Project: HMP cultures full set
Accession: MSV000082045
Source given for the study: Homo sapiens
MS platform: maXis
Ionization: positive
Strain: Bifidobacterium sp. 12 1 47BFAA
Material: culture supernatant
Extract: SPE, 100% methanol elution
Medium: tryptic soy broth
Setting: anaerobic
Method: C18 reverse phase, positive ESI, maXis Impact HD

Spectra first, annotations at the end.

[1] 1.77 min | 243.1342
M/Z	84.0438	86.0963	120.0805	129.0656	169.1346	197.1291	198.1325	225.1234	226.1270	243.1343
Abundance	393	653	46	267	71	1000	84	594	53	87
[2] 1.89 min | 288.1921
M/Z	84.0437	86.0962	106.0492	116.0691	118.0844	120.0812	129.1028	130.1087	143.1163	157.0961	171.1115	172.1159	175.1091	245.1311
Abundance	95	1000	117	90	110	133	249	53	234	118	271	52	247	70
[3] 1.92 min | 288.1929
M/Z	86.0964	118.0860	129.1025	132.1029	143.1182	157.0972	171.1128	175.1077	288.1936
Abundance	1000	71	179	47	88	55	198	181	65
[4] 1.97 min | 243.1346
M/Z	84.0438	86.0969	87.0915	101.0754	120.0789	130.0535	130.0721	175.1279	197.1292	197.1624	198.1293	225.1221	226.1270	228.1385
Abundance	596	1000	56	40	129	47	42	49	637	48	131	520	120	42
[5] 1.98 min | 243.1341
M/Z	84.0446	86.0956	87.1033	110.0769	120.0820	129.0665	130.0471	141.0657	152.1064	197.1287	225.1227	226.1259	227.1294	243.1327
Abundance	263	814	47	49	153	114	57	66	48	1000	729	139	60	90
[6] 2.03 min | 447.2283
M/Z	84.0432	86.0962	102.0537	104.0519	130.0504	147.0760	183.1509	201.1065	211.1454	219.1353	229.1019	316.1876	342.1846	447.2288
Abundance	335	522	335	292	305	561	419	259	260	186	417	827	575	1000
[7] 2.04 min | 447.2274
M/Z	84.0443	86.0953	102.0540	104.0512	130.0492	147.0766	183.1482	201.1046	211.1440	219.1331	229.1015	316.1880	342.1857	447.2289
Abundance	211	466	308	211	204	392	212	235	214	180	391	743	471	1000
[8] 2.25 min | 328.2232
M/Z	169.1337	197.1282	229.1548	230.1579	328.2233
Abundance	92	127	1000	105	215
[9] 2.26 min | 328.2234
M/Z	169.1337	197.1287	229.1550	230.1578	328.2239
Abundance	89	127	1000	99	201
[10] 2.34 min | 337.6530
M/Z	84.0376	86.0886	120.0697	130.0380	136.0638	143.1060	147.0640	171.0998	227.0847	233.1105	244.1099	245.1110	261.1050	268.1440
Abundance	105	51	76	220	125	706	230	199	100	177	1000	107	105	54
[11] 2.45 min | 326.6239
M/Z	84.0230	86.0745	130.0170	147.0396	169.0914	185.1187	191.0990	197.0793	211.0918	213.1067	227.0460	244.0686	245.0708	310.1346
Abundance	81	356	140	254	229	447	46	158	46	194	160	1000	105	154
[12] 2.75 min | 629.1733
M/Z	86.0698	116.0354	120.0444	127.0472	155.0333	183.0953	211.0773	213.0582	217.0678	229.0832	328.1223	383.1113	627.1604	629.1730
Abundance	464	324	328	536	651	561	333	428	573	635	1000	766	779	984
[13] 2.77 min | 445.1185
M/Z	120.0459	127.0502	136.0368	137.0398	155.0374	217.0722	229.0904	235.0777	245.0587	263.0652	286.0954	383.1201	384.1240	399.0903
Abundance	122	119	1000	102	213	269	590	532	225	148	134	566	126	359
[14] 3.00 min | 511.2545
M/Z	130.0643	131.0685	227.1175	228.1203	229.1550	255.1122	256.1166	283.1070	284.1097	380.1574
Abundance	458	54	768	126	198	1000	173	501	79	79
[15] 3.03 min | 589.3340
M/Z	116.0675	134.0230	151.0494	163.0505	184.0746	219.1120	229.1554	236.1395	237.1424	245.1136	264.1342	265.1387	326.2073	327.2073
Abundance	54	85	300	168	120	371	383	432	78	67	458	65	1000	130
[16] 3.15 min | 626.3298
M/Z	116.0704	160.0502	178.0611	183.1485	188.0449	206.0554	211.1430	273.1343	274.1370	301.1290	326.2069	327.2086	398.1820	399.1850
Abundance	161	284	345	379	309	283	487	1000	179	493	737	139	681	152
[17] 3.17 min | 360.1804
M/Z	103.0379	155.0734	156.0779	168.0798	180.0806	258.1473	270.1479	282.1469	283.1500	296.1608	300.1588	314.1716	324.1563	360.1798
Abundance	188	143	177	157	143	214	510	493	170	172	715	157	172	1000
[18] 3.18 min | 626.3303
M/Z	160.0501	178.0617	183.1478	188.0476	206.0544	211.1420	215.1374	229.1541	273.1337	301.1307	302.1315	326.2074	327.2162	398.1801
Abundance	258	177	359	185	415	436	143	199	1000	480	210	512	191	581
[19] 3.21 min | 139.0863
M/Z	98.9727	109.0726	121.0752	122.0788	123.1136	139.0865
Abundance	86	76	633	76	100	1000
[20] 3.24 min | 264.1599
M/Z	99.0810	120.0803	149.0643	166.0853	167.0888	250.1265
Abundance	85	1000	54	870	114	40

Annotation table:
1 (243.1342): Ion formula C11H19N2O4+; adduct and structure open. Likely class: Carboxylic acids and derivatives. (p = 1.00).
Annotated peaks: m/z 84.0438 C4H6NO+; m/z 86.0963 C5H12N+; m/z 120.0805 C8H10N+; m/z 129.0656 C5H9N2O2+; m/z 197.1291 C10H17N2O2+ (CH2O2 lost); m/z 225.1234 C11H17N2O3+ (H2O lost); m/z 243.1343 precursor
2 (288.1921): C13H26N3O4+; most likely C13H25N3O4 as [M+H]+. No structure assigned. Likely class: Polypeptides.
Annotated peaks: m/z 84.0437 C4H6NO+; m/z 86.0962 C5H12N+; m/z 106.0492 C3H8NO3+; m/z 116.0691 C5H10NO2+; m/z 120.0812 C8H10N+; m/z 129.1028 C6H13N2O+; m/z 143.1163 C7H15N2O+; m/z 157.0961 C7H13N2O2+; m/z 171.1115 C8H15N2O2+; m/z 175.1091 C10H13N3+•
Possible structures for C13H25N3O4 [M+H]+ (probability): Leu-Gly-Val, CC(C)CC(N)C(=O)NCC(=O)NC(C(=O)O)C(C)C, p=28%; Ile-Gly-Val, CCC(C)C(N)C(=O)NCC(=O)NC(C(=O)O)C(C)C, p=17%; other, p=55%
3 (288.1929): C13H26N3O4+; most likely C13H25N3O4 as [M+H]+. No structure assigned. (p = 0.99).
Annotated peaks: m/z 86.0964 C5H12N+; m/z 118.0860 C5H12NO2+; m/z 129.1025 C6H13N2O+; m/z 143.1182 C7H15N2O+; m/z 157.0972 C7H13N2O2+; m/z 171.1128 C8H15N2O2+; m/z 175.1077 C7H15N2O3+; m/z 288.1936 precursor
Possible structures for C13H25N3O4 [M+H]+ (probability): Gly-Val-Leu, CC(C)CC(NC(=O)C(NC(=O)CN)C(C)C)C(=O)O, p=10%; Gly-Leu-Val, CC(C)CC(NC(=O)CN)C(=O)NC(C(=O)O)C(C)C, p=8%; Leu-Gly-Val, CC(C)CC(N)C(=O)NCC(=O)NC(C(=O)O)C(C)C, p=7%; Gly-Ile-Val, CCC(C)C(NC(=O)CN)C(=O)NC(C(=O)O)C(C)C, p=6%; Gly-Val-Ile, CCC(C)C(NC(=O)C(NC(=O)CN)C(C)C)C(=O)O, p=5%; other, p=64%
4 (243.1346): C11H19N2O4+; most likely C11H18N2O4 as [M+H]+. No structure assigned. Likely class: Carboxylic acids and derivatives. (p = 0.94).
Annotated peaks: m/z 84.0438 C4H6NO+; m/z 86.0969 C5H12N+; m/z 87.0915 C4H11N2+; m/z 197.1292 C10H17N2O2+ (CH2O2 lost); m/z 225.1221 C11H17N2O3+ (H2O lost)
Possible structures for C11H18N2O4 [M+H]+ (probability): CC(C)CC1NC(=O)C(CCC(=O)O)NC1=O, p=38%; Pyroglutamylleucine, CC(C)CC(NC(=O)C1CCC(=O)N1)C(=O)O, p=6%; 3-(5-butan-2-yl-3,6-dioxopiperazin-2-yl)propanoic acid, CCC(C)C1NC(=O)C(CCC(=O)O)NC1=O, p=6%; other, p=50%
5 (243.1341): Ion formula C11H19N2O4+; adduct and structure open. Likely class: Carboxylic acids and derivatives. (p = 1.00).
Annotated peaks: m/z 84.0446 C4H6NO+; m/z 86.0956 C5H12N+; m/z 129.0665 C5H9N2O2+; m/z 141.0657 C6H9N2O2+; m/z 152.1064 C9H14NO+ (C2H5NO3 lost); m/z 197.1287 C10H17N2O2+ (CH2O2 lost); m/z 225.1227 C11H17N2O3+ (H2O lost); m/z 243.1327 precursor
6 (447.2283): C19H35N4O6S+; most likely C19H34N4O6S as [M+H]+. No structure assigned. (p = 0.97).
Annotated peaks: m/z 86.0962 C5H12N+; m/z 102.0537 C4H8NO2+; m/z 104.0519 C4H10NS+; m/z 130.0504 C5H8NO3+; m/z 147.0760 C5H11N2O3+; m/z 201.1065 C9H17N2OS+; m/z 219.1353 C12H17N3O+•; m/z 342.1846 C16H28N3O3S+; m/z 447.2288 precursor
7 (447.2274): C19H35N4O6S+; most likely C19H34N4O6S as [M+H]+. No structure assigned. (p = 0.96).
Annotated peaks: m/z 84.0443 C4H6NO+; m/z 86.0953 C5H12N+; m/z 102.0540 C4H8NO2+; m/z 130.0492 C5H8NO3+; m/z 147.0766 C5H11N2O3+; m/z 183.1482 C10H19N2O+; m/z 201.1046 C9H17N2OS+; m/z 211.1440 C11H19N2O2+; m/z 219.1331 C9H19N2O4+; m/z 342.1857 C16H28N3O3S+
8 (328.2232): C16H30N3O4+; most likely C16H29N3O4 as [M+H]+. No structure assigned. Likely class: Carboxylic acids and derivatives. (p = 0.98).
Annotated peaks: m/z 169.1337 C9H17N2O+; m/z 197.1282 C10H17N2O2+; m/z 229.1548 C11H21N2O3+ (C5H9NO lost); m/z 328.2233 precursor
Possible structures for C16H29N3O4 [M+H]+ (probability): Diprotin B, CC(C)CC(NC(=O)C1CCCN1C(=O)C(N)C(C)C)C(=O)O, p=50%; CCC(C)C(NC(=O)C1CCCN1C(=O)C(N)C(C)C)C(=O)O, p=31%; other, p=19%
9 (328.2234): C16H30N3O4+; most likely C16H29N3O4 as [M+H]+. No structure assigned. Likely class: Carboxylic acids and derivatives.
Annotated peaks: m/z 169.1337 C9H17N2O+; m/z 197.1287 C10H17N2O2+; m/z 229.1550 C11H21N2O3+ (C5H9NO lost); m/z 328.2239 precursor
Possible structures for C16H29N3O4 [M+H]+ (probability): Diprotin B, CC(C)CC(NC(=O)C1CCCN1C(=O)C(N)C(C)C)C(=O)O, p=50%; CCC(C)C(NC(=O)C1CCCN1C(=O)C(N)C(C)C)C(=O)O, p=31%; other, p=19%
10 (337.6530): No annotation.
11 (326.6239): No annotation.
12 (629.1733): Unknown.
13 (445.1185): Not annotated.
14 (511.2545): C27H35N4O6+; most likely C27H34N4O6 as [M+H]+. No structure assigned.
Annotated peaks: m/z 130.0643 C9H8N+; m/z 227.1175 C14H15N2O+; m/z 229.1550 C11H21N2O3+; m/z 255.1122 C15H15N2O2+; m/z 283.1070 C16H15N2O3+; m/z 380.1574 C21H22N3O4+
15 (589.3340): C29H45N6O7+; most likely C29H44N6O7 as [M+H]+. No structure assigned. (p = 0.93).
Annotated peaks: m/z 134.0230 C7H4NO2+; m/z 151.0494 C7H7N2O2+; m/z 163.0505 C8H7N2O2+; m/z 184.0746 C12H10NO+; m/z 219.1120 C12H15N2O2+; m/z 229.1554 C11H21N2O3+; m/z 236.1395 C12H18N3O2+; m/z 264.1342 C13H18N3O3+; m/z 326.2073 C16H28N3O4+; m/z 327.2073 C20H27N2O2+
16 (626.3298): C31H44N7O7+; most likely C31H43N7O7 as [M+H]+. No structure assigned. Likely class: Carboxylic acids and derivatives.
Annotated peaks: m/z 116.0704 C5H10NO2+; m/z 160.0502 C8H6N3O+; m/z 178.0611 C8H8N3O2+; m/z 183.1485 C10H19N2O+; m/z 188.0449 C9H6N3O2+; m/z 206.0554 C9H8N3O3+; m/z 211.1430 C11H19N2O2+; m/z 398.1820 C20H24N5O4+
17 (360.1804): C20H26NO5+; most likely C20H25NO5 as [M+H]+. No structure assigned. (p = 0.87).
Annotated peaks: m/z 103.0379 C4H7O3+; m/z 155.0734 C11H9N+•; m/z 168.0798 C12H10N+; m/z 180.0806 C13H10N+; m/z 258.1473 C16H20NO2+; m/z 270.1479 C17H20NO2+ (C3H6O3 lost); m/z 282.1469 C18H20NO2+ (C2H6O3 lost); m/z 296.1608 C16H24O5+•; m/z 300.1588 C18H22NO3+ (C2H4O2 lost); m/z 324.1563 C20H22NO3+ (2 H2O lost); m/z 360.1798 precursor
18 (626.3303): C31H44N7O7+; most likely C31H43N7O7 as [M+H]+. No structure assigned. Likely class: Carboxylic acids and derivatives. (p = 0.92).
Annotated peaks: m/z 160.0501 C8H6N3O+; m/z 183.1478 C10H19N2O+; m/z 206.0544 C9H8N3O3+; m/z 215.1374 C10H19N2O3+; m/z 229.1541 C11H21N2O3+
19 (139.0863): C7H11N2O+; most likely C7H10N2O as [M+H]+. No structure assigned.
Annotated peaks: m/z 121.0752 C7H9N2+ (H2O lost); m/z 139.0865 precursor
Possible structures for C7H10N2O [M+H]+ (probability): 3-(2-methyl-1H-imidazol-5-yl)prop-2-en-1-ol, Cc1ncc(C=CCO)[nH]1, p=15%; 1-hydroxy-N,3-dimethylpyridin-2-imine, CN=c1c(C)cccn1O, p=7%; 1-hydroxy-2,6-dimethylpyridin-4-imine, Cc1cc(=N)cc(C)n1O, p=5%; [2-(methylamino)-3-pyridinyl]methanol, CNc1ncccc1CO, p=3%; other, p=70%
20 (264.1599): Level 2: Phe-C6:0 | C15H21NO3 | [M+H]+ | CCCCCC(=O)NC(Cc1ccccc1)C(=O)O.
Annotated peaks: m/z 99.0810 C6H11O+ from *C(=O)CCCCC; m/z 120.0803 C8H10N+ phenylalanine immonium; m/z 166.0853 C9H12NO2+ from *NC(Cc1ccccc1)C(=O)O
